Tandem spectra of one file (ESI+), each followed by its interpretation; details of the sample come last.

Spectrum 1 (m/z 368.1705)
121.065 ... 999 (C8H9O+)
368.171 ... 710 (precursor)
206.045 ... 562 (C10H8NO4+)
248.113 ... 101 (C10H18NO6+)
230.103 ... 41 (C10H16NO5+)
99.045 ... 40 (C5H7O2+)
-> Tentative composition C18H26NO7+. Collision energy 27.5.

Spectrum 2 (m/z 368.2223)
121.065 ... 999 (C8H9O+)
368.220 ... 701 (precursor)
230.154 ... 413 (C15H20NO+)
248.164 ... 211 (C15H22NO2+)
336.123 ... 117
93.070 ... 92 (C7H9+)
350.233 ... 55
-> Tentative composition C23H30NO3+. Collision energy 27.5.

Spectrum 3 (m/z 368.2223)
121.065 ... 999 (C8H9O+)
368.220 ... 701 (precursor)
230.154 ... 413 (C15H20NO+)
248.164 ... 211 (C15H22NO2+)
336.123 ... 117
93.070 ... 92 (C7H9+)
350.233 ... 55
-> Tentative composition C23H30NO3+. Collision energy 27.5.

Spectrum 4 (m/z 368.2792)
106.050 ... 999 (C3H8NO3+)
60.045 ... 434 (C2H6NO+)
88.040 ... 169 (C3H6NO2+)
81.071 ... 123 (C6H9+)
368.274 ... 113
95.086 ... 105 (C7H11+)
67.055 ... 92 (C5H7+)
109.102 ... 45 (C8H13+)
-> The ion is C21H38NO4+. Collision energy 27.5.

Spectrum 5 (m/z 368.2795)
116.071 ... 999 (C5H10NO2+)
368.279 ... 488 (precursor)
95.086 ... 132 (C7H11+)
81.071 ... 124 (C6H9+)
69.071 ... 118 (C5H9+)
98.060 ... 113 (C5H8NO+)
83.086 ... 99 (C6H11+)
350.268 ... 92 (C21H36NO3+ loss of H2O)
67.055 ... 88 (C5H7+)
296.258 ... 82 (C18H34NO2+ loss of C3H4O2)
-> The ion is C21H38NO4+. Collision energy 27.5.

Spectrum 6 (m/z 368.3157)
86.097 ... 999 (C5H12N+)
132.102 ... 333 (C6H14NO2+)
368.316 ... 101 (precursor)
69.071 ... 72 (C5H9+)
322.310 ... 40 (C21H40NO+ loss of CH2O2)
-> [M+H]+ of FA 16:1 amide of leucine, C22H41NO3. Collision energy 27.5.

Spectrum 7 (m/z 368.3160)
86.097 ... 999 (C5H12N+)
132.102 ... 488 (C6H14NO2+)
368.313 ... 144 (precursor)
69.071 ... 77 (C5H9+)
81.071 ... 59 (C6H9+)
86.061 ... 59 (C4H8NO+)
83.086 ... 50 (C6H11+)
95.086 ... 43 (C7H11+)
-> [M+H]+ of FA 16:1 amide of leucine, C22H41NO3. Collision energy 27.5.

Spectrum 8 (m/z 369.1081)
291.076 ... 999 (C17H11N2O3+ loss of C2H6O3)
351.097 ... 489 (C19H15N2O5+ loss of H2O)
369.107 ... 392 (precursor)
154.123 ... 295
263.081 ... 172 (C16H11N2O2+)
171.149 ... 134
238.086 ... 103 (C15H12NO2+)
319.070 ... 69
351.263 ... 58
207.065 ... 49 (C11H11O4+)
-> C19H17N2O6+; most likely C19H16N2O6 as [M+H]+. No structure assigned. Collision energy 27.5.

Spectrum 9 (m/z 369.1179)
207.065 ... 999 (C11H11O4+)
175.039 ... 787 (C10H7O3+)
291.076 ... 301
351.101 ... 280
154.123 ... 268
119.049 ... 262 (C8H7O+)
369.115 ... 250 (precursor)
147.044 ... 241 (C9H7O2+)
171.149 ... 102
81.034 ... 76 (C5H5O+)
-> The ion is C17H21O9+. Collision energy 27.5.

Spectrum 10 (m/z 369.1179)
207.065 ... 999 (C11H11O4+)
175.039 ... 831 (C10H7O3+)
147.044 ... 314 (C9H7O2+)
119.049 ... 256 (C8H7O+)
369.120 ... 207 (precursor)
351.107 ... 132 (C17H19O8+ loss of H2O)
81.034 ... 92 (C5H5O+)
91.055 ... 83 (C7H7+)
69.034 ... 78 (C4H5O+)
85.029 ... 50 (C4H5O2+)
-> The ion is C17H21O9+. Collision energy 27.5.

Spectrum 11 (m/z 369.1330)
153.055 ... 999 (C8H9O3+)
307.097 ... 691 (C19H15O4+ loss of C2H6O2)
339.122 ... 431 (C20H19O5+ loss of CH2O)
264.078 ... 416 (C17H12O3+•)
251.106 ... 329 (C17H15O2+)
125.060 ... 317 (C7H9O2+)
229.085 ... 311 (C14H13O3+)
111.044 ... 263 (C6H7O2+)
216.078 ... 237 (C13H12O3+•)
110.037 ... 216 (C6H6O2+•)
-> C21H21O6+; most likely C21H20O6 as [M+H]+. No structure assigned. Collision energy 27.5.

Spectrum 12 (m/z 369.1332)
153.055 ... 999 (C8H9O3+)
369.134 ... 637 (precursor)
307.097 ... 636 (C19H15O4+ loss of C2H6O2)
207.065 ... 539 (C11H11O4+)
339.122 ... 449 (C20H19O5+ loss of CH2O)
125.060 ... 434 (C7H9O2+)
264.078 ... 394 (C17H12O3+•)
251.106 ... 356 (C17H15O2+)
111.045 ... 338 (C6H7O2+)
175.039 ... 335 (C10H7O3+)
-> C21H21O6+; most likely C21H20O6 as [M+H]+. No structure assigned. Collision energy 27.5.

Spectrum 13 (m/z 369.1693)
369.169 ... 999 (precursor)
323.164 ... 83 (C21H23O3+ loss of CH2O2)
281.118 ... 58 (C18H17O3+ loss of C4H8O2)
268.110 ... 47 (C17H16O3+•)
298.084 ... 47 (C17H14O5+•)
313.107 ... 46 (C18H17O5+ loss of C4H8)
280.111 ... 41
307.169 ... 38 (C21H23O2+ loss of CH2O3)
351.159 ... 36 (C22H23O4+ loss of H2O)
309.148 ... 35 (C20H21O3+ loss of C2H4O2)
-> The ion is C22H25O5+. Collision energy 27.5.

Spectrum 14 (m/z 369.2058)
369.206 ... 999 (precursor)
281.117 ... 524 (C18H17O3+ loss of C5H12O)
337.180 ... 454 (C22H25O3+ loss of CH4O)
253.123 ... 91 (C17H17O2+)
309.185 ... 85 (C21H25O2+ loss of C2H4O2)
211.075 ... 71 (C14H11O2+)
313.144 ... 71 (C19H21O4+ loss of C4H8)
223.075 ... 66 (C15H11O2+)
268.109 ... 59 (C17H16O3+•)
239.069 ... 58 (C15H11O3+)
-> Tentative composition C23H29O4+. Collision energy 27.5.

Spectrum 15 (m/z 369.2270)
137.060 ... 999 (C8H9O2+)
277.180 ... 451 (C17H25O3+ loss of C3H8O3)
369.227 ... 216 (precursor)
351.216 ... 178 (C20H31O5+ loss of H2O)
111.044 ... 135 (C6H7O2+)
81.071 ... 109 (C6H9+)
161.096 ... 68 (C11H13O+)
203.180 ... 65 (C15H23+)
147.117 ... 63 (C11H15+)
231.175 ... 58 (C16H23O+)
-> The ion is C20H33O6+. Collision energy 27.5.

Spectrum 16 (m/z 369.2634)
351.253 ... 999 (C21H35O4+ loss of H2O)
289.216 ... 559 (C19H29O2+ loss of C2H8O3)
165.127 ... 526 (C11H17O+)
333.243 ... 368 (C21H33O3+ loss of 2 H2O)
95.086 ... 217 (C7H11+)
81.071 ... 187 (C6H9+)
261.221 ... 179 (C18H29O+)
71.086 ... 175 (C5H11+)
109.065 ... 171 (C7H9O+)
69.071 ... 147 (C5H9+)
-> The ion is C21H37O5+. Collision energy 27.5.

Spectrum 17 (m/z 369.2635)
351.253 ... 999 (C21H35O4+ loss of H2O)
181.122 ... 794 (C11H17O2+)
277.216 ... 559 (C18H29O2+ loss of C3H8O3)
81.071 ... 540 (C6H9+)
69.071 ... 426 (C5H9+)
93.070 ... 415 (C7H9+)
137.060 ... 327 (C8H9O2+)
67.055 ... 319 (C5H7+)
95.086 ... 310 (C7H11+)
79.055 ... 297 (C6H7+)
-> C21H37O5+; most likely C21H36O5 as [M+H]+. No structure assigned. Collision energy 27.5.

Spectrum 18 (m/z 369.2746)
154.123 ... 999 (C9H16NO+)
171.149 ... 431 (C9H19N2O+)
369.275 ... 231 (precursor)
196.170 ... 207 (C12H22NO+)
207.065 ... 180
175.039 ... 160 (C10H7O3+)
351.264 ... 146 (C20H35N2O3+ loss of H2O)
109.102 ... 105 (C8H13+)
291.076 ... 83
147.044 ... 82 (C9H7O2+)
-> C20H37N2O4+; most likely C20H36N2O4 as [M+H]+. No structure assigned. Collision energy 27.5.
Chance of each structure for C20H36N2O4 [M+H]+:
- NCC1(CC(=O)OCCOC(=O)CC2(CN)CCCCC2)CCCCC1 (21%)
- NC(=O)CC1(CNC(=O)CCCCCCCCCC(=O)O)CCCCC1 (in silico) (4%)
- not listed (75%)

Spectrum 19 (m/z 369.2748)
154.123 ... 999 (C9H16NO+)
171.149 ... 437 (C9H19N2O+)
369.275 ... 188 (precursor)
351.264 ... 141 (C20H35N2O3+ loss of H2O)
109.102 ... 108 (C8H13+)
291.076 ... 91
56.050 ... 61 (C3H6N+)
69.071 ... 52 (C5H9+)
333.253 ... 46 (C20H33N2O2+ loss of 2 H2O)
351.097 ... 46
-> C20H37N2O4+; most likely C20H36N2O4 as [M+H]+. No structure assigned. Collision energy 27.5.
Chance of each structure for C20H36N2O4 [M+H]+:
- NCC1(CC(=O)OCCOC(=O)CC2(CN)CCCCC2)CCCCC1 (22%)
- NC(=O)CC1(CNC(=O)CCCCCCCCCC(=O)O)CCCCC1 (in silico) (4%)
- not listed (74%)

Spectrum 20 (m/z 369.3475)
200.237 ... 999 (C13H30N+)
369.348 ... 673 (precursor)
86.061 ... 267 (C4H8NO+)
352.320 ... 231 (C22H42NO2+ loss of NH3)
324.323 ... 150
87.064 ... 137
107.086 ... 85 (C8H11+)
81.071 ... 48 (C6H9+)
95.086 ... 46 (C7H11+)
324.290 ... 44 (C20H38NO2+ loss of C2H7N)
-> The ion is C22H45N2O2+. Class: Fatty Acyls. Collision energy 27.5.

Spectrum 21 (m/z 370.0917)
352.081 ... 999 (C19H14NO6+ loss of H2O)
370.092 ... 587 (precursor)
178.050 ... 471 (C9H8NO3+)
308.055 ... 158 (C17H10NO5+ loss of C2H6O2)
337.058 ... 153 (C18H11NO6+•)
292.060 ... 94 (C17H10NO4+ loss of C2H6O3)
165.055 ... 90 (C9H9O3+)
306.076 ... 89 (C18H12NO4+ loss of CH2O2 + H2O)
278.081 ... 88 (C17H12NO3+ loss of C2H4O4)
280.060 ... 86 (C16H10NO4+ loss of C3H6O3)
-> C19H16NO7+; most likely C19H15NO7 as [M+H]+. No structure assigned. Collision energy 27.5.

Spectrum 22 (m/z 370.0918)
338.066 ... 999 (C18H12NO6+ loss of CH4O)
174.055 ... 359 (C10H8NO2+)
342.134 ... 161
165.018 ... 78 (C8H5O4+)
326.102 ... 70 (C18H16NO5+ loss of CO2)
310.107 ... 69
312.087 ... 59 (C17H14NO5+ loss of C2H2O2)
125.060 ... 58 (C7H9O2+)
370.089 ... 46 (precursor)
280.061 ... 42 (C16H10NO4+ loss of C3H6O3)
-> Tentative composition C19H16NO7+. Collision energy 27.5.

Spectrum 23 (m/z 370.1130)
146.060 ... 999 (C9H8NO+)
188.071 ... 180 (C11H10NO2+)
208.061 ... 102 (C10H10NO4+)
190.050 ... 82 (C10H8NO3+)
158.060 ... 47 (C10H8NO+)
326.153 ... 47
160.076 ... 45 (C10H10NO+)
267.080 ... 41
-> The ion is C16H20NO9+. Collision energy 27.5.

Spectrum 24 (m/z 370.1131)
146.060 ... 999 (C9H8NO+)
208.061 ... 181 (C10H10NO4+)
188.071 ... 168 (C11H10NO2+)
190.050 ... 73 (C10H8NO3+)
326.102 ... 46
85.029 ... 43 (C4H5O2+)
-> The ion is C16H20NO9+. Collision energy 27.5.

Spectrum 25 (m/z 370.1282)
370.128 ... 999 (precursor)
352.118 ... 923 (C20H18NO5+ loss of H2O)
336.086 ... 860 (C19H14NO5+ loss of CH6O)
308.091 ... 752 (C18H14NO4+ loss of C2H6O2)
337.094 ... 554 (C19H15NO5+•)
322.071 ... 156 (C18H12NO5+ loss of C2H8O)
339.109 ... 76
291.089 ... 72
320.092 ... 57 (C19H14NO4+ loss of CH6O2)
294.076 ... 43 (C17H12NO4+ loss of C3H8O2)
-> C20H20NO6+; most likely C20H19NO6 as [M+H]+. No structure assigned. Collision energy 27.5.

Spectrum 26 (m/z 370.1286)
370.128 ... 999 (precursor)
355.105 ... 735 (C19H17NO6+•)
337.094 ... 200 (C19H15NO5+•)
320.092 ... 129 (C19H14NO4+ loss of CH6O2)
340.081 ... 87 (C18H14NO6+ loss of C2H6)
312.087 ... 54 (C17H14NO5+ loss of C3H6O)
338.102 ... 54 (C19H16NO5+ loss of CH4O)
322.071 ... 39 (C18H12NO5+ loss of C2H8O)
326.101 ... 38
309.100 ... 34
-> C20H20NO6+; most likely C20H19NO6 as [M+H]+. No structure assigned. Collision energy 27.5.

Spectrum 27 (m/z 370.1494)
208.097 ... 999 (C11H14NO3+)
151.075 ... 173 (C9H11O2+)
208.073 ... 57
240.065 ... 53 (C14H10NO3+)
176.046 ... 44
-> C17H24NO8+; most likely C17H23NO8 as [M+H]+. No structure assigned. Collision energy 27.5.

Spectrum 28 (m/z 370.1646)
58.066 ... 999 (C3H8N+)
370.165 ... 934 (precursor)
325.107 ... 319 (C19H17O5+ loss of C2H7N)
293.081 ... 93 (C18H13O4+ loss of C3H11NO)
265.086 ... 83 (C17H13O3+)
310.082 ... 55
297.112 ... 42 (C18H17O4+ loss of C3H7NO)
-> C21H24NO5+; most likely C21H24NO5 as [M]+. No structure assigned. Collision energy 27.5.

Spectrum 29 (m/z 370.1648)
370.165 ... 999 (precursor)
58.066 ... 961 (C3H8N+)
325.107 ... 253 (C19H17O5+ loss of C2H7N)
265.086 ... 91 (C17H13O3+)
293.081 ... 74 (C18H13O4+ loss of C3H11NO)
310.084 ... 65
282.088 ... 46
-> C21H24NO5+; most likely C21H24NO5 as [M]+. No structure assigned. Collision energy 27.5.

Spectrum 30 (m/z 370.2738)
121.065 ... 999 (C8H9O+)
370.274 ... 215 (precursor)
138.091 ... 201 (C8H12NO+)
67.055 ... 82 (C5H7+)
93.070 ... 77 (C7H9+)
81.071 ... 71 (C6H9+)
95.086 ... 61 (C7H11+)
79.055 ... 46 (C6H7+)
107.086 ... 42 (C8H11+)
-> C24H36NO2+; most likely C24H35NO2 as [M+H]+. No structure assigned. Collision energy 27.5.

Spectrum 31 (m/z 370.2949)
370.294 ... 999 (precursor)
278.247 ... 259 (C18H32NO+ loss of C3H8O3)
81.071 ... 142 (C6H9+)
67.055 ... 140 (C5H7+)
95.086 ... 130 (C7H11+)
69.071 ... 113 (C5H9+)
100.112 ... 73 (C6H14N+)
114.128 ... 63 (C7H16N+)
93.070 ... 58 (C7H9+)
342.134 ... 56
-> The ion is C21H40NO4+. Collision energy 27.5.

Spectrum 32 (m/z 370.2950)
352.285 ... 999 (C21H38NO3+ loss of H2O)
370.294 ... 726 (precursor)
116.071 ... 417 (C5H10NO2+)
98.060 ... 403 (C5H8NO+)
84.045 ... 350 (C4H6NO+)
88.076 ... 341 (C4H10NO+)
86.061 ... 181 (C4H8NO+)
304.265 ... 128 (C20H34NO+ loss of CH6O3)
142.086 ... 127 (C7H12NO2+)
322.273 ... 118 (C20H36NO2+ loss of CH4O2)
-> The ion is C21H40NO4+. Collision energy 27.5.

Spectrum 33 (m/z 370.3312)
86.097 ... 999 (C5H12N+)
132.102 ... 429 (C6H14NO2+)
342.134 ... 121
370.332 ... 112 (precursor)
86.061 ... 69 (C4H8NO+)
-> C22H44NO3+; most likely C22H43NO3 as [M+H]+. No structure assigned. Class: Carboxylic acids and derivatives. Collision energy 27.5.
Chance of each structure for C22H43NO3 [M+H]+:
- Leu-C16:0, CCCCCCCCCCCCCCCC(=O)NC(CC(C)C)C(=O)O (30%)
- N-Palmitoyl isoleucine, CCCCCCCCCCCCCCCC(=O)NC(C(=O)O)C(C)CC (9%)
- not listed (61%)

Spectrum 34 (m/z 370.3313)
106.087 ... 999 (C4H12NO2+)
88.076 ... 539 (C4H10NO+)
370.332 ... 372 (precursor)
70.066 ... 133 (C4H8N+)
309.279 ... 82 (C20H37O2+ loss of C2H7NO)
81.071 ... 80
67.055 ... 69
352.322 ... 56 (C22H42NO2+ loss of H2O)
93.070 ... 46
69.071 ... 44
-> Tentative: FA 18:1 amide of diethanolamine (C22H43NO3, [M+H]+). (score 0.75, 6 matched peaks). Collision energy 27.5.

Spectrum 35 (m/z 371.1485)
167.070 ... 999 (C9H11O3+)
187.075 ... 213 (C12H11O2+)
175.076 ... 204 (C11H11O2+)
341.139 ... 183 (C20H21O5+ loss of CH2O)
107.049 ... 126 (C7H7O+)
281.117 ... 85 (C18H17O3+ loss of C3H6O3)
129.070 ... 78 (C10H9+)
353.140 ... 75 (C21H21O5+ loss of H2O)
321.111 ... 74 (C20H17O4+ loss of CH6O2)
199.076 ... 68 (C13H11O2+)
-> Tentative composition C21H23O6+. Collision energy 27.5.

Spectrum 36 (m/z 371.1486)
167.070 ... 999 (C9H11O3+)
187.075 ... 241 (C12H11O2+)
341.138 ... 227 (C20H21O5+ loss of CH2O)
175.076 ... 225 (C11H11O2+)
107.050 ... 163 (C7H7O+)
371.152 ... 115 (precursor)
161.060 ... 114 (C10H9O2+)
309.112 ... 98 (C19H17O4+ loss of C2H6O2)
281.117 ... 94 (C18H17O3+ loss of C3H6O3)
353.139 ... 94 (C21H21O5+ loss of H2O)
-> Tentative composition C21H23O6+. Collision energy 27.5.

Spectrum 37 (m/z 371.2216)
269.153 ... 999 (C18H21O2+)
81.071 ... 826 (C6H9+)
315.159 ... 688 (C19H23O4+ loss of C4H8)
371.220 ... 619 (precursor)
287.164 ... 460 (C18H23O3+ loss of C5H8O)
288.130 ... 363
69.071 ... 264 (C5H9+)
109.102 ... 233 (C8H13+)
249.112 ... 231 (C14H17O4+)
325.215 ... 192
-> The ion is C23H31O4+. Collision energy 27.5.

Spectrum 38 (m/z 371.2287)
371.229 ... 999 (precursor)
84.081 ... 643 (C5H10N+)
86.097 ... 502 (C5H12N+)
130.086 ... 460 (C6H12NO2+)
197.129 ... 265 (C10H17N2O2+)
129.102 ... 262 (C6H13N2O+)
147.113 ... 209 (C6H15N2O2+)
84.045 ... 152 (C4H6NO+)
129.066 ... 60
141.066 ... 48
-> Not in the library, but it fragments like PyroGlu-Pro-Lys (NCCCCC(NC(=O)C1CCCN1C(=O)C1CCC(=O)N1)C(=O)O) offset by +16.0313 = +CH4. 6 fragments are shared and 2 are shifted. That gives C17H30N4O5 ([M+H]+). Treat the relationship as a lead only. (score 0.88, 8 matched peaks). Collision energy 27.5.

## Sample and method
Organism listed for the study: Coptis chinensis
Mass spectrometer: Q Exactive
Title: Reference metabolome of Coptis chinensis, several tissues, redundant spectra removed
